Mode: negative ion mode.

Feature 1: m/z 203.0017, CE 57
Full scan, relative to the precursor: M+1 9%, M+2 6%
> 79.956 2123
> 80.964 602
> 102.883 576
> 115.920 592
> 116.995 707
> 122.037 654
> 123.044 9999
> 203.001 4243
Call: Ion C7H7O5S-, likely [M-H]- of C7H8O5S; structure open. Retention 0.4 min.
Peak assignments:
80.964 HO3S-
123.044 C7H7O2- (loss of SO3)
203.001 C7H7O5S- (precursor)

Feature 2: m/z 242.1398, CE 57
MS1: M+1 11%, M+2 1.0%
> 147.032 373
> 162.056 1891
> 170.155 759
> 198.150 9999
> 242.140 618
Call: Ion C12H20NO4-, likely [M-H]- of C12H21NO4; structure open. Retention 0.4 min.
Peak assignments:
162.056 C9H8NO2- (loss of C3H12O2)
170.155 C10H20NO- (loss of C2O3)
198.150 C11H20NO2- (loss of CO2)
242.140 C12H20NO4- (precursor)

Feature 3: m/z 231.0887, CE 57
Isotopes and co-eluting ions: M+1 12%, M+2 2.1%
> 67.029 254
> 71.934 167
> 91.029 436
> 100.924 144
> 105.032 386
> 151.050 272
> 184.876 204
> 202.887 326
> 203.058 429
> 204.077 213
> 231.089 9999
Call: Best ion formula, uncertain: C11H11N4O2-. Retention 0.5 min.
Possible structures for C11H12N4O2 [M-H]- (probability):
O=C1NC(=Cc2c[nH]cn2)C(=O)N2CCCC12 (in silico) (0.20)
something else (0.80)
Peak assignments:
67.029 C3H3N2-
91.029 C5H3N2-
151.050 C7H7N2O2- (loss of C4H4N2)
203.058 C9H7N4O2- (loss of C2H4)
204.077 C10H10N3O2- (loss of HCN)
231.089 C11H11N4O2- (precursor)

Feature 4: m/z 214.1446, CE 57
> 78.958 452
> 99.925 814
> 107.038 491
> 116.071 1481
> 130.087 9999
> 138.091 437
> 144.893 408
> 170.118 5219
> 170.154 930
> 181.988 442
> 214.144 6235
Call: Ion C11H20NO3-, likely [M-H]- of C11H21NO3; structure open. Retention 0.5 min.
Peak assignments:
116.071 C5H10NO2- (loss of C6H10O)
130.087 C6H12NO2- (loss of C5H8O)
138.091 C8H12NO- (loss of C3H8O2)
170.118 C9H16NO2- (loss of C2H4O)
170.154 C10H20NO- (loss of CO2)
214.144 C11H20NO3- (precursor)

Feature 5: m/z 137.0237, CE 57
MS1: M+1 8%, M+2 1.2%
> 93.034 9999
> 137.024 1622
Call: Ion C7H5O3-, likely [M-H]- of C7H6O3; structure open. Retention 0.5 min.
Possible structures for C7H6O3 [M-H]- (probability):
Salicylic acid, O=C(O)c1ccccc1O (0.36)
4-Hydroxybenzoic acid, O=C(O)c1ccc(O)cc1 (0.08)
something else (0.56)
Peak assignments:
93.034 C6H5O- (loss of CO2)
137.024 C7H5O3- (precursor)

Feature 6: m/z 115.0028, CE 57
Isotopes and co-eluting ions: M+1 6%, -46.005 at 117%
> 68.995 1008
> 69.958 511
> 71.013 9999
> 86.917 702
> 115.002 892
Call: The ion is C4H3O4-. Retention 0.5 min.
Peak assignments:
71.013 C3H3O2- (loss of CO2)
115.002 C4H3O4- (precursor)

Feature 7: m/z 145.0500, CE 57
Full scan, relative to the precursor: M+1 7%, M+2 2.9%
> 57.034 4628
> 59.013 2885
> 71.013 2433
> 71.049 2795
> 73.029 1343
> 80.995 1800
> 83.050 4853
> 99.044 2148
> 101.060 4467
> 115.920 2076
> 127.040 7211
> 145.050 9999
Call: The ion is C6H9O4-. Retention 0.6 min.
Peak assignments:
57.034 C3H5O- (loss of C3H4O3)
59.013 C2H3O2- (loss of C4H6O2)
71.013 C3H3O2- (loss of C3H6O2)
71.049 C4H7O- (loss of C2H2O3)
73.029 C3H5O2- (loss of C3H4O2)
83.050 C5H7O- (loss of CH2O3)
99.044 C5H7O2- (loss of CH2O2)
101.060 C5H9O2- (loss of CO2)
127.040 C6H7O3- (loss of H2O)
145.050 C6H9O4- (precursor)

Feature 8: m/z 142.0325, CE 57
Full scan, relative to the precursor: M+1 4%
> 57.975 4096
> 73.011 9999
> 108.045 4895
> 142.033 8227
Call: The ion is C6H8NOS-. Retention 0.6 min.
Peak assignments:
57.975 CNS- (loss of C5H8O)
73.011 C3H5S- (loss of C3H3NO)
108.045 C6H6NO- (loss of H2S)
142.033 C6H8NOS- (precursor)

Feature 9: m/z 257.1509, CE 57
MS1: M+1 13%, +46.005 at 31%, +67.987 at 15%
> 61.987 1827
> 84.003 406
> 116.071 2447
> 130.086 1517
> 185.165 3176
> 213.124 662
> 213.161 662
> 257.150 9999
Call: The ion is C12H21N2O4-. Likely class: Carboxylic acids and derivatives. Retention 0.6 min.
Peak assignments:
116.071 C5H10NO2-
130.086 C6H12NO2-
185.165 C10H21N2O- (loss of C2O3)
213.124 C10H17N2O3- (loss of C2H4O)
213.161 C11H21N2O2- (loss of CO2)
257.150 C12H21N2O4- (precursor)

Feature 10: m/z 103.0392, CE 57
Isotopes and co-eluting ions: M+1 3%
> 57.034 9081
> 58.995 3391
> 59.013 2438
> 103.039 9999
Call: The ion is C4H7O3-. Retention 0.7 min.
Peak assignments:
57.034 C3H5O- (loss of CH2O2)
59.013 C2H3O2- (loss of C2H4O)
103.039 C4H7O3- (precursor)

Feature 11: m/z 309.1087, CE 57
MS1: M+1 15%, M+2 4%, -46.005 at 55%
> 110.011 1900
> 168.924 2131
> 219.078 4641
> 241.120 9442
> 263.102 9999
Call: The ion is C14H17N2O6-. Retention 0.9 min.
Peak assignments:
219.078 C11H11N2O3- (loss of C3H6O3)
263.102 C13H15N2O4- (loss of CH2O2)

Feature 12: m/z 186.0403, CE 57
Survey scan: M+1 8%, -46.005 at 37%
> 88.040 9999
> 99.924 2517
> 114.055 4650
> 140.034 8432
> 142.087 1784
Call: Best ion formula, uncertain: C7H8NO5-. Retention 0.9 min.
Peak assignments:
88.040 C3H6NO2- (loss of C4H2O3)
114.055 C5H8NO2- (loss of C2O3)
140.034 C6H6NO3- (loss of CH2O2)

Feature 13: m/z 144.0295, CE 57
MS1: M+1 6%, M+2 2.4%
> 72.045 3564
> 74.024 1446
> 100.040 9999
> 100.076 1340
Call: Ion C5H6NO4-, likely [M-H]- of C5H7NO4; structure open. Retention 1.0 min.
Possible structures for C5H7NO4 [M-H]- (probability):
2-(2-oxopropanoylamino)acetic acid, CC(=O)C(=O)NCC(=O)O (0.22)
something else (0.78)
Peak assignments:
72.045 C3H6NO- (loss of C2O3)
74.024 C2H4NO2- (loss of C3H2O2)
100.040 C4H6NO2- (loss of CO2)

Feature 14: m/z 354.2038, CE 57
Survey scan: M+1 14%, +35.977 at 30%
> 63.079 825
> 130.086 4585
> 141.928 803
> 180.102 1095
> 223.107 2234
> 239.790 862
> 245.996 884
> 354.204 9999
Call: The ion is C17H28N3O5-. Retention 1.0 min.
Peak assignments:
130.086 C6H12NO2-
180.102 C10H14NO2-
223.107 C11H15N2O3-
354.204 C17H28N3O5- (precursor)

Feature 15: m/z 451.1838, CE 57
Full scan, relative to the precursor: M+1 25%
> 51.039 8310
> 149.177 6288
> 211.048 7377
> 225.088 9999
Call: The ion is C20H27N4O8-. Another ion of the same compound would help confirm this. Retention 1.4 min.
Peak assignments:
211.048 C12H7N2O2-
225.088 C10H13N2O4-

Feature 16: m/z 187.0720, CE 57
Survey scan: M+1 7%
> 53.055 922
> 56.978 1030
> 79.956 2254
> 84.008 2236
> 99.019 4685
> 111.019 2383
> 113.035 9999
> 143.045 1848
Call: The ion is C7H11N2O4-. Retention 1.8 min.
Peak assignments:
84.008 C3H2NO2-
99.019 C3H3N2O2- (loss of C4H8O2)
111.019 C4H3N2O2- (loss of C3H8O2)
113.035 C4H5N2O2- (loss of C3H6O2)
143.045 C5H7N2O3- (loss of C2H4O)

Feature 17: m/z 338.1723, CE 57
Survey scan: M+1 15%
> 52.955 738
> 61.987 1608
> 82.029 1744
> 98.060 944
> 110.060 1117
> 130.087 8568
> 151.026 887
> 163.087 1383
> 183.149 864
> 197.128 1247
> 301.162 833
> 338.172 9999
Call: The ion is C16H24N3O5-. Retention 1.9 min.
Peak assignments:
82.029 C4H4NO-
98.060 C5H8NO-
110.060 C6H8NO-
130.087 C6H12NO2-
163.087 C9H11N2O-
183.149 C10H19N2O-
197.128 C10H17N2O2-
338.172 C16H24N3O5- (precursor)

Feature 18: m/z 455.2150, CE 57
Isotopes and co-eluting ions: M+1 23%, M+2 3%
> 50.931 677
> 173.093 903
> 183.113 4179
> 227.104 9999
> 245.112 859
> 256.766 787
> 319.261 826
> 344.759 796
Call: The ion is C20H31N4O8-. Another ion of the same compound would help confirm this. Retention 2.0 min.
Peak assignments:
173.093 C7H13N2O3-
183.113 C9H15N2O2-
227.104 C10H15N2O4-
245.112 C10H17N2O5-

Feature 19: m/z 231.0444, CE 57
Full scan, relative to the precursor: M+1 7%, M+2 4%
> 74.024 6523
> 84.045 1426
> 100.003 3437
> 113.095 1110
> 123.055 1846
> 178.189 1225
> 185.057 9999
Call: Ion C8H11N2O4S-, likely [M-H]- of C8H12N2O4S; structure open. Retention 2.0 min.
Peak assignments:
74.024 C2H4NO2-
84.045 C4H6NO-
100.003 C3H2NO3-
123.055 C6H7N2O-
185.057 C7H9N2O4- (loss of CH2S)

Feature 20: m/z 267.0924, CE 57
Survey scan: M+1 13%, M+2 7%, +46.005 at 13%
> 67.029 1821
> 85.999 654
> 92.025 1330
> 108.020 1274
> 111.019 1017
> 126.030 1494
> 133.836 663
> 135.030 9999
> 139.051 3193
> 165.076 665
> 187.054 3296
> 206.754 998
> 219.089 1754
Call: Best ion formula, uncertain: C11H15N4O2S-. Retention 2.1 min.
Possible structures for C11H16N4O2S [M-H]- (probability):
CSCCC1NC(=O)C(Cc2cnc[nH]2)NC1=O (in silico) (0.14)
something else (0.86)
Peak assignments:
67.029 C3H3N2-
92.025 C4H2N3-
108.020 C4H2N3O-
111.019 C4H3N2O2-
126.030 C4H4N3O2-
135.030 C5H3N4O-
139.051 C6H7N2O2-
165.076 C7H9N4O-
187.054 C7H11N2O2S- (loss of C4H4N2)
219.089 C10H11N4O2- (loss of CH4S)

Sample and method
MS platform: Thermo Q Exactive HF hybrid Orbitrap
Study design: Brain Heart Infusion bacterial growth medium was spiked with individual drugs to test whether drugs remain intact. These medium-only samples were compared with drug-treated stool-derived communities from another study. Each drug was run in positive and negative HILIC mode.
Run details: material: bacterial growth medium; run type: medium control; medium: Brain Heart Infusion; dose: 20 µM; sample source: bacterial growth media
Dataset: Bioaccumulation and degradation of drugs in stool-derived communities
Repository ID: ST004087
